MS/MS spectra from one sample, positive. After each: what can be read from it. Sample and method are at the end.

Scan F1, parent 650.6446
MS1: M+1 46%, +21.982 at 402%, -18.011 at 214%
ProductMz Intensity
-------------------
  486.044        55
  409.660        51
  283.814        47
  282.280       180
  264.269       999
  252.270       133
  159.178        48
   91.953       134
[M+H]+ of Cer 18:1;O2/24:0, C42H83NO3 (rule-based lipid annotation). Double-bond positions are not determined. Elutes at 1080 s. CE 27.5.
Peak formulas, by exact mass: 282.280 C18H36NO+; 264.269 C18H34N+; 252.270 C17H34N+

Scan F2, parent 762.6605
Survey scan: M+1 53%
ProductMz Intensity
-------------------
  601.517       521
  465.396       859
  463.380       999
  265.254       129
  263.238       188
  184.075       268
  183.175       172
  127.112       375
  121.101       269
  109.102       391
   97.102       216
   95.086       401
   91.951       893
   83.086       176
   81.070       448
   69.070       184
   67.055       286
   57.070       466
Lipid: TG 44:3 (C47H84O6, [M+NH4]+). Only the total of carbons and double bonds is known. Elutes at 1081 s. CE 27.5.
Peak formulas, by exact mass: 601.517 C39H69O4+; 465.396 C29H53O4+; 463.380 C29H51O4+; 265.254 C18H33O+; 263.238 C18H31O+; 183.175 C12H23O+; 127.112 C8H15O+; 121.101 C9H13+; 109.102 C8H13+; 97.102 C7H13+; 95.086 C7H11+; 83.086 C6H11+; 81.070 C6H9+; 69.070 C5H9+; 67.055 C5H7+; 57.070 C4H9+

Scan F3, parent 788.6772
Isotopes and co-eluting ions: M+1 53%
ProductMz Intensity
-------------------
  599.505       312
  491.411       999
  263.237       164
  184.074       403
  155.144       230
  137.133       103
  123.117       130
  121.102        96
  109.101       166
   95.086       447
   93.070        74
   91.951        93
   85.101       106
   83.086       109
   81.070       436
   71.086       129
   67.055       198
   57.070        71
Lipid: TG 46:4 (C49H86O6, [M+NH4]+). Elutes at 1087 s. CE 27.5.
Peak formulas, by exact mass: 599.505 C39H67O4+; 491.411 C31H55O4+; 263.237 C18H31O+; 155.144 C10H19O+; 137.133 C10H17+; 123.117 C9H15+; 121.102 C9H13+; 109.101 C8H13+; 95.086 C7H11+; 93.070 C7H9+; 85.101 C6H13+; 83.086 C6H11+; 81.070 C6H9+; 71.086 C5H11+; 67.055 C5H7+; 57.070 C4H9+

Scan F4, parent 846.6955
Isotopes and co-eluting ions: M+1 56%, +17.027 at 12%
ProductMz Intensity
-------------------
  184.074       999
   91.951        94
Fragments are those of a phosphatidylcholine. Mass fits PC 40:0, C48H96NO8P, as [M+H]+. Elutes at 1087 s. CE 27.5.
Peak formulas, by exact mass: 184.074 C5H15NO4P+

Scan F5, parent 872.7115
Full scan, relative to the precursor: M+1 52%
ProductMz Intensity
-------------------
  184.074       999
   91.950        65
[M+H]+ of PC 42:1, C50H98NO8P (rule-based lipid annotation). Elutes at 1090 s. CE 27.5.
Peak formulas, by exact mass: 184.074 C5H15NO4P+

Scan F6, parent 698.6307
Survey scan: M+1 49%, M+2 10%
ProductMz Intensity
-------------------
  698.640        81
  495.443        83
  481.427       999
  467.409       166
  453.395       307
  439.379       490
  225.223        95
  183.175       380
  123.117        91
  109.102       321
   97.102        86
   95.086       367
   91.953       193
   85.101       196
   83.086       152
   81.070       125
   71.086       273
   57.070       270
Lipid: TG 39:0 (C42H80O6, [M+NH4]+). Sum composition; the individual chains are not resolved. Elutes at 1092 s. CE 27.5.
Peak formulas, by exact mass: 698.640 precursor; 495.443 C31H59O4+; 481.427 C30H57O4+; 467.409 C29H55O4+; 453.395 C28H53O4+; 439.379 C27H51O4+; 225.223 C15H29O+; 183.175 C12H23O+; 123.117 C9H15+; 109.102 C8H13+; 97.102 C7H13+; 95.086 C7H11+; 85.101 C6H13+; 83.086 C6H11+; 81.070 C6H9+; 71.086 C5H11+; 57.070 C4H9+

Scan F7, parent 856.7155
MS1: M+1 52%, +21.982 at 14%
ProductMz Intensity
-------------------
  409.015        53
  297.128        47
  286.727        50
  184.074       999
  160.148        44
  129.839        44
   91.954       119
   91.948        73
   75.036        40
[M+H]+ of PC O-42:2, C50H98NO7P (rule-based lipid annotation). Sum composition; the individual chains are not resolved. Elutes at 1094 s. CE 27.5.
Peak formulas, by exact mass: 184.074 C5H15NO4P+

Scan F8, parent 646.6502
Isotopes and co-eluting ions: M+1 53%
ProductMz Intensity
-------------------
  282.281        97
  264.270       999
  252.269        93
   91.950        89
ceramide; Cer 18:1;O2/25:0; C43H85NO3; [M+H-H2O]+. Elutes at 1099 s. CE 27.5.
Peak formulas, by exact mass: 282.281 C18H36NO+; 264.270 C18H34N+; 252.269 C17H34N+

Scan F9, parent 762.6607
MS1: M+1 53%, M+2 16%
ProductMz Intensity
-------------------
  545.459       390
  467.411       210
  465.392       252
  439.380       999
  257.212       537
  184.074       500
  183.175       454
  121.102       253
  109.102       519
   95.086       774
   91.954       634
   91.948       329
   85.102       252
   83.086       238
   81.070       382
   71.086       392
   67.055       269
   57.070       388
Lipid: TG 44:3 (C47H84O6, [M+NH4]+). Elutes at 1102 s. CE 27.5.
Peak formulas, by exact mass: 545.459 C35H61O4+; 467.411 C29H55O4+; 465.392 C29H53O4+; 439.380 C27H51O4+; 257.212 C15H29O3+; 183.175 C12H23O+; 121.102 C9H13+; 109.102 C8H13+; 95.086 C7H11+; 85.102 C6H13+; 83.086 C6H11+; 81.070 C6H9+; 71.086 C5H11+; 67.055 C5H7+; 57.070 C4H9+

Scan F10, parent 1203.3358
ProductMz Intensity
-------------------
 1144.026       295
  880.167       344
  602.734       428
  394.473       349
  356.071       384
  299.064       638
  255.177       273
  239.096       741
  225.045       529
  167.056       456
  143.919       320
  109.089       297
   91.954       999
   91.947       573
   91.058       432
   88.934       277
Unknown. Elutes at 1104 s. CE 27.5.

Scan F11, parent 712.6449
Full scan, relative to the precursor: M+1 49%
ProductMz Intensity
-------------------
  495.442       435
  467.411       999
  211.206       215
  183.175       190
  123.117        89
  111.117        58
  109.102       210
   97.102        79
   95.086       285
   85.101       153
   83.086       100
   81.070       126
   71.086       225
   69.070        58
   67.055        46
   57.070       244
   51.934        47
Level 3: TG 40:0 | C43H82O6 | [M+NH4]+. Elutes at 1115 s. CE 27.5.
Peak formulas, by exact mass: 495.442 C31H59O4+; 467.411 C29H55O4+; 211.206 C14H27O+; 183.175 C12H23O+; 123.117 C9H15+; 111.117 C8H15+; 109.102 C8H13+; 97.102 C7H13+; 95.086 C7H11+; 85.101 C6H13+; 83.086 C6H11+; 81.070 C6H9+; 71.086 C5H11+; 69.070 C5H9+; 67.055 C5H7+; 57.070 C4H9+

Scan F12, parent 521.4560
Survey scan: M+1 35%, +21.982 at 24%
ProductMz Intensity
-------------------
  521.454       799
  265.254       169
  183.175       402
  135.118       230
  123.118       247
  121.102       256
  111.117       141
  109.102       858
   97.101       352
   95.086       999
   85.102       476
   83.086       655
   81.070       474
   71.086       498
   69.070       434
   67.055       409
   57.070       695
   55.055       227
Likely formula C33H62O5 ([M+H-H2O]+, ion C33H61O4+). Likely class: Glycerolipids. Elutes at 1116 s. CE 27.5.
Peak formulas, by exact mass: 521.454 precursor; 265.254 C18H33O+; 183.175 C12H23O+; 135.118 C10H15+; 123.118 C9H15+; 121.102 C9H13+; 111.117 C8H15+; 109.102 C8H13+; 97.101 C7H13+; 95.086 C7H11+; 85.102 C6H13+; 83.086 C6H11+; 81.070 C6H9+; 71.086 C5H11+; 69.070 C5H9+; 67.055 C5H7+; 57.070 C4H9+; 55.055 C4H7+

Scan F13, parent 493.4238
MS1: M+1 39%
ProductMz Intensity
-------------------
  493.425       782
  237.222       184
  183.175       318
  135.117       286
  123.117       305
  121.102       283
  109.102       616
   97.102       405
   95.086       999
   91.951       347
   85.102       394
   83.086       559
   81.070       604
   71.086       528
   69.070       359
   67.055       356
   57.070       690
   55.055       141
Tentative composition C31H57O4+. Elutes at 1119 s. CE 27.5.
Peak formulas, by exact mass: 493.425 precursor; 237.222 C16H29O+; 183.175 C12H23O+; 135.117 C10H15+; 123.117 C9H15+; 121.102 C9H13+; 109.102 C8H13+; 97.102 C7H13+; 95.086 C7H11+; 85.102 C6H13+; 83.086 C6H11+; 81.070 C6H9+; 71.086 C5H11+; 69.070 C5H9+; 67.055 C5H7+; 57.070 C4H9+; 55.055 C4H7+

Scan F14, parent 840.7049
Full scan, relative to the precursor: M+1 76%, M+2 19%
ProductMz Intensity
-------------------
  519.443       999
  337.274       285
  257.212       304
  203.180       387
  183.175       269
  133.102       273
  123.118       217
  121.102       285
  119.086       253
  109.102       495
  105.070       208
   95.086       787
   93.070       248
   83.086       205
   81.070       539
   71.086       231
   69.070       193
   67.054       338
[M+NH4]+ of TG 50:6, C53H90O6 (rule-based lipid annotation). Sum composition; the individual chains are not resolved. Elutes at 1123 s. CE 27.5.
Peak formulas, by exact mass: 519.443 C33H59O4+; 337.274 C21H37O3+; 257.212 C15H29O3+; 203.180 C15H23+; 183.175 C12H23O+; 133.102 C10H13+; 123.118 C9H15+; 121.102 C9H13+; 119.086 C9H11+; 109.102 C8H13+; 105.070 C8H9+; 95.086 C7H11+; 93.070 C7H9+; 83.086 C6H11+; 81.070 C6H9+; 71.086 C5H11+; 69.070 C5H9+; 67.054 C5H7+

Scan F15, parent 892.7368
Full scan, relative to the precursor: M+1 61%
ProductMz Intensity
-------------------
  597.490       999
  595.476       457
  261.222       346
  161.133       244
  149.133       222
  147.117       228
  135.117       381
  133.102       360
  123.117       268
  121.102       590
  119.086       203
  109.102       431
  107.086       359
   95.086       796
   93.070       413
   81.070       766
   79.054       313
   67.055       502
Lipid: TG 54:8 (C57H94O6, [M+NH4]+). Sum composition; the individual chains are not resolved. Elutes at 1130 s. CE 27.5.
Peak formulas, by exact mass: 597.490 C39H65O4+; 595.476 C39H63O4+; 261.222 C18H29O+; 161.133 C12H17+; 149.133 C11H17+; 147.117 C11H15+; 135.117 C10H15+; 133.102 C10H13+; 123.117 C9H15+; 121.102 C9H13+; 119.086 C9H11+; 109.102 C8H13+; 107.086 C8H11+; 95.086 C7H11+; 93.070 C7H9+; 81.070 C6H9+; 79.054 C6H7+; 67.055 C5H7+

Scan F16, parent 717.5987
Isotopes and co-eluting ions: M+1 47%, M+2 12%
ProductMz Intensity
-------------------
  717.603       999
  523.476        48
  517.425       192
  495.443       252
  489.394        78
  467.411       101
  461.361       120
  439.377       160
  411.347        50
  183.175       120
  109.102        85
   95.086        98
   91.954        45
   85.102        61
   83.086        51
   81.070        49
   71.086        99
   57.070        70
Likely formula C43H82O6 ([M+Na]+, ion C43H82NaO6+). Likely class: Glycerolipids. Elutes at 1132 s. CE 27.5.
Peak formulas, by exact mass: 717.603 precursor; 517.425 C31H58NaO4+; 489.394 C29H54NaO4+; 461.361 C27H50NaO4+; 183.175 C12H23O+; 109.102 C8H13+; 95.086 C7H11+; 85.102 C6H13+; 83.086 C6H11+; 81.070 C6H9+; 71.086 C5H11+; 57.070 C4H9+

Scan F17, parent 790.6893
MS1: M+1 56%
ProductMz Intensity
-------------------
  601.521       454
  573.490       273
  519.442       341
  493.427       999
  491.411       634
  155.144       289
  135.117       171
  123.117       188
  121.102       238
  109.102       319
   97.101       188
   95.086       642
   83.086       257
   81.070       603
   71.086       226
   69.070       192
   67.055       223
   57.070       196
[M+NH4]+ of TG 46:3, C49H88O6 (rule-based lipid annotation). Elutes at 1133 s. CE 27.5.
Peak formulas, by exact mass: 601.521 C39H69O4+; 573.490 C37H65O4+; 519.442 C33H59O4+; 493.427 C31H57O4+; 491.411 C31H55O4+; 155.144 C10H19O+; 135.117 C10H15+; 123.117 C9H15+; 121.102 C9H13+; 109.102 C8H13+; 97.101 C7H13+; 95.086 C7H11+; 83.086 C6H11+; 81.070 C6H9+; 71.086 C5H11+; 69.070 C5H9+; 67.055 C5H7+; 57.070 C4H9+

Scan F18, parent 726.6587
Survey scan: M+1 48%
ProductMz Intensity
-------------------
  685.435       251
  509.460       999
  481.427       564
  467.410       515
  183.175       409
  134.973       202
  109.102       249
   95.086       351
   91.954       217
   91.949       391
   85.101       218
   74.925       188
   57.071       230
triacylglycerol; TG 41:0; C44H84O6; [M+NH4]+. Elutes at 1137 s. CE 27.5.
Peak formulas, by exact mass: 509.460 C32H61O4+; 481.427 C30H57O4+; 467.410 C29H55O4+; 183.175 C12H23O+; 109.102 C8H13+; 95.086 C7H11+; 85.101 C6H13+; 57.071 C4H9+

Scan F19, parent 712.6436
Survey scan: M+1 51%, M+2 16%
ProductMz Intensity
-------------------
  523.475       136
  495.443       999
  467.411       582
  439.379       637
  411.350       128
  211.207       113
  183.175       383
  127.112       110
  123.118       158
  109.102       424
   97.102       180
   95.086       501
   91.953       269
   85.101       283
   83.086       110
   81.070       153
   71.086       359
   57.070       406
Lipid: TG 40:0 (C43H82O6, [M+NH4]+). Elutes at 1138 s. CE 27.5.
Peak formulas, by exact mass: 523.475 C33H63O4+; 495.443 C31H59O4+; 467.411 C29H55O4+; 439.379 C27H51O4+; 411.350 C25H47O4+; 211.207 C14H27O+; 183.175 C12H23O+; 127.112 C8H15O+; 123.118 C9H15+; 109.102 C8H13+; 97.102 C7H13+; 95.086 C7H11+; 85.101 C6H13+; 83.086 C6H11+; 81.070 C6H9+; 71.086 C5H11+; 57.070 C4H9+

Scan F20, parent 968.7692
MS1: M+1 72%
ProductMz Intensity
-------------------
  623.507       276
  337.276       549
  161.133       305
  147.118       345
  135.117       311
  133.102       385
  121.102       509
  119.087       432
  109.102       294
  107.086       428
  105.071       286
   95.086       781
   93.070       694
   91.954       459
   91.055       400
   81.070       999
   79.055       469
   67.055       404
Lipid: TG 60:12 (C63H98O6, [M+NH4]+). Only the total of carbons and double bonds is known. Elutes at 1144 s. CE 27.5.
Peak formulas, by exact mass: 623.507 C41H67O4+; 337.276 C21H37O3+; 161.133 C12H17+; 147.118 C11H15+; 135.117 C10H15+; 133.102 C10H13+; 121.102 C9H13+; 119.087 C9H11+; 109.102 C8H13+; 107.086 C8H11+; 105.071 C8H9+; 95.086 C7H11+; 93.070 C7H9+; 91.055 C7H7+; 81.070 C6H9+; 79.055 C6H7+; 67.055 C5H7+

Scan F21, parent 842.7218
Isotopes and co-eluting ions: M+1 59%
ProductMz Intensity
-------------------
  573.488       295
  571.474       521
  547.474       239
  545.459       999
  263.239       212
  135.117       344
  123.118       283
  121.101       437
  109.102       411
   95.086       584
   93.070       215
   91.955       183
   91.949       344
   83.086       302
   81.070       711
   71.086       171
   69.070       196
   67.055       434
Lipid: TG 50:5 (C53H92O6, [M+NH4]+). Sum composition; the individual chains are not resolved. Elutes at 1146 s. CE 27.5.
Peak formulas, by exact mass: 573.488 C37H65O4+; 571.474 C37H63O4+; 547.474 C35H63O4+; 545.459 C35H61O4+; 263.239 C18H31O+; 135.117 C10H15+; 123.118 C9H15+; 121.101 C9H13+; 109.102 C8H13+; 95.086 C7H11+; 93.070 C7H9+; 83.086 C6H11+; 81.070 C6H9+; 71.086 C5H11+; 69.070 C5H9+; 67.055 C5H7+

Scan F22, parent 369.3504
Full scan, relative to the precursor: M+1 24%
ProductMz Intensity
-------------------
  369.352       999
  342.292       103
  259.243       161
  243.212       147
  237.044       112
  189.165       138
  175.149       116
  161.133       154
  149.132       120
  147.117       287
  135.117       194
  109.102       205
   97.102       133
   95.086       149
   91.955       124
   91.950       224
Composition C27H45+; not identified further. Likely class: Steroids and steroid derivatives. Elutes at 1148 s. CE 27.5.
Peak formulas, by exact mass: 369.352 precursor; 259.243 C19H31+; 243.212 C18H27+; 189.165 C14H21+; 175.149 C13H19+; 161.133 C12H17+; 149.132 C11H17+; 147.117 C11H15+; 135.117 C10H15+; 109.102 C8H13+; 97.102 C7H13+; 95.086 C7H11+

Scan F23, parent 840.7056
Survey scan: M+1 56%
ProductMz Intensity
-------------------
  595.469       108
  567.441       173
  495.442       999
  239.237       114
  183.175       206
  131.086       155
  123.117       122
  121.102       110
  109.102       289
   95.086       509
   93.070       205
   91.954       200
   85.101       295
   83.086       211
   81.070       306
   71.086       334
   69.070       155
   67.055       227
triacylglycerol; TG 50:6; C53H90O6; [M+NH4]+. Only the total of carbons and double bonds is known. Elutes at 1151 s. CE 27.5.
Peak formulas, by exact mass: 595.469 C39H63O4+; 567.441 C37H59O4+; 495.442 C31H59O4+; 239.237 C16H31O+; 183.175 C12H23O+; 131.086 C10H11+; 123.117 C9H15+; 121.102 C9H13+; 109.102 C8H13+; 95.086 C7H11+; 93.070 C7H9+; 85.101 C6H13+; 83.086 C6H11+; 81.070 C6H9+; 71.086 C5H11+; 69.070 C5H9+; 67.055 C5H7+

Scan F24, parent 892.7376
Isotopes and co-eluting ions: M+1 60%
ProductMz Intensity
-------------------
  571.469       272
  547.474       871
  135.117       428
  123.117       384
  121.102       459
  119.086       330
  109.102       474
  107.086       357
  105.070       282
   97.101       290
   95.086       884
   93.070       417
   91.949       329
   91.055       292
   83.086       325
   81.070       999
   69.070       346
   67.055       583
Level 3: TG 54:8 | C57H94O6 | [M+NH4]+. Sum composition; the individual chains are not resolved. Elutes at 1154 s. CE 27.5.
Peak formulas, by exact mass: 547.474 C35H63O4+; 135.117 C10H15+; 123.117 C9H15+; 121.102 C9H13+; 119.086 C9H11+; 109.102 C8H13+; 107.086 C8H11+; 105.070 C8H9+; 97.101 C7H13+; 95.086 C7H11+; 93.070 C7H9+; 91.055 C7H7+; 83.086 C6H11+; 81.070 C6H9+; 69.070 C5H9+; 67.055 C5H7+

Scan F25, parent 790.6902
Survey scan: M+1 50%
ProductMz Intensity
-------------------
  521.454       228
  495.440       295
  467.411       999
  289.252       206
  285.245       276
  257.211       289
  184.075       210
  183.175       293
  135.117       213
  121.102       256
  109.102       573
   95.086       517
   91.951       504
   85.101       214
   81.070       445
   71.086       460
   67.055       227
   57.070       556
Level 3: TG 46:3 | C49H88O6 | [M+NH4]+. Elutes at 1156 s. CE 27.5.
Peak formulas, by exact mass: 521.454 C33H61O4+; 495.440 C31H59O4+; 467.411 C29H55O4+; 289.252 C20H33O+; 285.245 C17H33O3+; 257.211 C15H29O3+; 183.175 C12H23O+; 135.117 C10H15+; 121.102 C9H13+; 109.102 C8H13+; 95.086 C7H11+; 85.101 C6H13+; 81.070 C6H9+; 71.086 C5H11+; 67.055 C5H7+; 57.070 C4H9+

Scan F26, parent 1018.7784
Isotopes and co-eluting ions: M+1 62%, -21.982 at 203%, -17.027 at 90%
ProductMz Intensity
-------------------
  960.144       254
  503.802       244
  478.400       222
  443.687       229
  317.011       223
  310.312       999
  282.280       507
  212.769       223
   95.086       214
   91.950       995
No annotation. Elutes at 1159 s. CE 27.5.

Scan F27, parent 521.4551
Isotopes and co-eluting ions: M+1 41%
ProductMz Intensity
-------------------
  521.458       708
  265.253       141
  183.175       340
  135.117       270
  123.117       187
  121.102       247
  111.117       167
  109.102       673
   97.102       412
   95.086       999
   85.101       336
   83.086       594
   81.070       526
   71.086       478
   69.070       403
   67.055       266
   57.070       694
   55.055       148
Likely formula C33H62O5 ([M+H-H2O]+, ion C33H61O4+). Likely class: Glycerolipids. Elutes at 1170 s. CE 27.5.
Peak formulas, by exact mass: 521.458 precursor; 265.253 C18H33O+; 183.175 C12H23O+; 135.117 C10H15+; 123.117 C9H15+; 121.102 C9H13+; 111.117 C8H15+; 109.102 C8H13+; 97.102 C7H13+; 95.086 C7H11+; 85.101 C6H13+; 83.086 C6H11+; 81.070 C6H9+; 71.086 C5H11+; 69.070 C5H9+; 67.055 C5H7+; 57.070 C4H9+; 55.055 C4H7+

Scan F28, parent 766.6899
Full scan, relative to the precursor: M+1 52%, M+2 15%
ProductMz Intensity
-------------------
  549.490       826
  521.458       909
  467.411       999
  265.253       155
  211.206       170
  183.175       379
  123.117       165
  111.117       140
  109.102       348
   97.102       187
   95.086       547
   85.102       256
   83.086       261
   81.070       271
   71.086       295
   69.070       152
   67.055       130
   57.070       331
Lipid: TG 44:1 (C47H88O6, [M+NH4]+). Only the total of carbons and double bonds is known. Elutes at 1174 s. CE 27.5.
Peak formulas, by exact mass: 549.490 C35H65O4+; 521.458 C33H61O4+; 467.411 C29H55O4+; 265.253 C18H33O+; 211.206 C14H27O+; 183.175 C12H23O+; 123.117 C9H15+; 111.117 C8H15+; 109.102 C8H13+; 97.102 C7H13+; 95.086 C7H11+; 85.102 C6H13+; 83.086 C6H11+; 81.070 C6H9+; 71.086 C5H11+; 69.070 C5H9+; 67.055 C5H7+; 57.070 C4H9+

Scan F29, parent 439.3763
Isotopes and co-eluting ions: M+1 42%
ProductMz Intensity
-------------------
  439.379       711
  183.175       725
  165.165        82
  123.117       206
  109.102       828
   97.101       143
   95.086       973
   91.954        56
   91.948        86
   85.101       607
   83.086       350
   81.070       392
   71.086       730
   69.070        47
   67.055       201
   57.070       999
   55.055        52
Likely formula C27H52O5 ([M+H-H2O]+, ion C27H51O4+). Likely class: Glycerolipids. Elutes at 1174 s. CE 27.5.
Peak formulas, by exact mass: 439.379 precursor; 183.175 C12H23O+; 165.165 C12H21+; 123.117 C9H15+; 109.102 C8H13+; 97.101 C7H13+; 95.086 C7H11+; 85.101 C6H13+; 83.086 C6H11+; 81.070 C6H9+; 71.086 C5H11+; 69.070 C5H9+; 67.055 C5H7+; 57.070 C4H9+; 55.055 C4H7+

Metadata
Instrument: Thermo Q Exactive Orbitrap
Study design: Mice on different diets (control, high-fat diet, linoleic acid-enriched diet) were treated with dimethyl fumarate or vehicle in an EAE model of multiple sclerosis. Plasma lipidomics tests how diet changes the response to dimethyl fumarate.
Run type: pooled QC
Sample: chromatography: Reversed phase; Thermo Acclaim C30 (150 x 2.1mm,3um); material: Blood (plasma)
Study: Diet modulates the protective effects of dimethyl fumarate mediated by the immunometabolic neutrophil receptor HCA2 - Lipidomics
